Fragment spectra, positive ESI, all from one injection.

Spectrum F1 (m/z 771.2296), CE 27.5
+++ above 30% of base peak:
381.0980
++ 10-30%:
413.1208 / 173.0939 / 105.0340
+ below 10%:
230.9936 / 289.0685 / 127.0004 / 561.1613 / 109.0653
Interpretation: Unassigned.

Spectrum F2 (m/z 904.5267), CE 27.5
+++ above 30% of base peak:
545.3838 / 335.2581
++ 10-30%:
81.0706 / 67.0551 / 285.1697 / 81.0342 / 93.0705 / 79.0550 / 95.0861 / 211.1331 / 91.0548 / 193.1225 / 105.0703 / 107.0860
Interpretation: C45H78NO17+; most likely C45H74O17 as [M+NH4]+. No structure assigned.
Fragment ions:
- 67.0551 = C5H7+
- 79.0550 = C6H7+
- 81.0342 = C5H5O+
- 81.0706 = C6H9+
- 91.0548 = C7H7+
- 93.0705 = C7H9+
- 95.0861 = C7H11+
- 105.0703 = C8H9+
- 107.0860 = C8H11+
- 193.1225 = C12H17O2+
- 211.1331 = C12H19O3+
- 285.1697 = C15H25O5+
- 335.2581 = C21H35O3+
- 545.3838 = C33H53O6+

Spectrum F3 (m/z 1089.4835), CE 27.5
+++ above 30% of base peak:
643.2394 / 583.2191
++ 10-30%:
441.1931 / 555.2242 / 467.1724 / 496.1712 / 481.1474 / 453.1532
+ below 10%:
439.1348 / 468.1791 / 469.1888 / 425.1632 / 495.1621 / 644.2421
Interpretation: No confident match or formula.

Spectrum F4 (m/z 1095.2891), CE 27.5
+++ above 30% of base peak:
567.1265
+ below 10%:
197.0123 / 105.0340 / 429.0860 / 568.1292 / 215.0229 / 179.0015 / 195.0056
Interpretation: No annotation.

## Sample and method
Organism listed for the study: Salix chienii
MS platform: Q Exactive
Dataset: Reference metabolome of Salix chienii, several tissues, redundant spectra removed
